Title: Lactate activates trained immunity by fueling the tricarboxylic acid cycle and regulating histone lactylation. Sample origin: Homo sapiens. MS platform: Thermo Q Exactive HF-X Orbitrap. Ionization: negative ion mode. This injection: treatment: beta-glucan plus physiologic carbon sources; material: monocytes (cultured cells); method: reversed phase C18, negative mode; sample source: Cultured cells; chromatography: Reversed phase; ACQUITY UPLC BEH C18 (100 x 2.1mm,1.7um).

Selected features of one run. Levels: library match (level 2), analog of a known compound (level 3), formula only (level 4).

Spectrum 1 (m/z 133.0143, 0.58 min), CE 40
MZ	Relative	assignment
59.0138	1
71.0138	69	C3H3O2-
72.0171	1
72.9931	17	C2HO3-
89.0245	8	C3H5O3-
115.0038	100	C4H3O4-
116.0071	2
133.0144	25	precursor
Result: Composition C4H5O5-; not identified further. Likely class: Hydroxy acids and derivatives. Confidence 1.00.

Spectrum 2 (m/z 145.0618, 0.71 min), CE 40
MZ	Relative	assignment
57.0345	100	C3H5O-
71.0138	45	C3H3O2-
71.0502	45	C4H7O-
83.0502	64
99.0452	39
101.0608	69
127.0403	88
127.0514	71	C5H7N2O2-
128.0354	41	C5H6NO3-
145.0616	51	precursor
Result: Composition C5H9N2O3-; not identified further. Confidence 1.00.

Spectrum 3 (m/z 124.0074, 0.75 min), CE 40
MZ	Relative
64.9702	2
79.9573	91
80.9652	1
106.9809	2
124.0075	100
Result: Taurine, NCCS(=O)(=O)O; C2H7NO3S, [M-H]-. No standard was run. Likely class: Organic sulfonic acids and derivatives. Confidence 0.93.
Candidates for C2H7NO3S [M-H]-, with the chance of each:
  Taurine, NCCS(=O)(=O)O: 93%
  none of these: 7%

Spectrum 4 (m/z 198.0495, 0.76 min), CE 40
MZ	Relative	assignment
78.9590	2
88.0404	100	C3H6NO2-
89.0438	2
112.0518	3
124.0074	3
125.0010	1
130.0623	19	C4H8N3O2-
156.0280	2
Result: C5H9N3NaO4-; most likely C4H9N3O2 as [M-H+HCOONa]-. No structure assigned. Likely class: Carboxylic acids and derivatives. This ion alone may not settle the call. Confidence 0.92.

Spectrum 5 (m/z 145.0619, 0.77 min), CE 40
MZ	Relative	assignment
57.0345	44	C3H5O-
83.0503	40
84.0455	56	C4H6NO-
101.0609	30
102.0562	33	C4H8NO2-
109.0408	44	C5H5N2O-
127.0402	44
127.0514	100	C5H7N2O2-
128.0354	51	C5H6NO3-
145.0619	76	precursor
Result: Composition C5H9N2O3-; not identified further. Likely class: Carboxylic acids and derivatives. Confidence 1.00.

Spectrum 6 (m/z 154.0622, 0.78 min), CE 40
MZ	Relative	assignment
72.0091	8	C2H2NO2-
80.0380	8	C4H4N2-•
81.0458	9	C4H5N2- from *Cc1c[nH]cn1
93.0458	63	C5H5N2-
108.0568	7	C5H6N3-
109.0410	5	C5H5N2O-
110.0724	16	C5H8N3-
136.0517	6	C6H6N3O-
137.0358	36	C6H5N2O2-
154.0624	100	precursor
Result: Level 2: histidine | C6H9N3O2 | [M-H]- | C(N)(Cc1c[nH]cn1)C(=O)O. (Organic acids and derivatives / Carboxylic acids and derivatives)

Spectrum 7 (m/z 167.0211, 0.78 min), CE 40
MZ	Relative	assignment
69.0094	6	C2HN2O-
78.9590	5
84.8905	1
96.0204	14	C3H2N3O-
97.0043	3	C3HN2O2-
98.0359	2
124.0153	53	C4H2N3O2-
132.0206	2
142.0262	3
167.0212	100	precursor
Result: C5H4N4O3, seen as [M-H]-. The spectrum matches Uric acid, O=c1[nH]c(=O)c2[nH]c(=O)[nH]c2[nH]1 (MSI level 2). (Imidazopyrimidines)

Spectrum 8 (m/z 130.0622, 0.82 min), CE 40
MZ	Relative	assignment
51.0193	2
53.9546	2
88.0404	100	C3H6NO2-
118.9662	3
Result: C4H8N3O2-; most likely C4H9N3O2 as [M-H]-. No structure assigned. Confidence 0.93.
Candidates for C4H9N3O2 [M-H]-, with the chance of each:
  Creatine, CN(CC(=O)O)C(=N)N: 34%
  3-Guanidinopropionic acid, NC(N)=NCCC(=O)O: 4%
  2-carbamimidamidopropanoic acid, CC(NC(=N)N)C(=O)O: 3%
  none of these: 59%
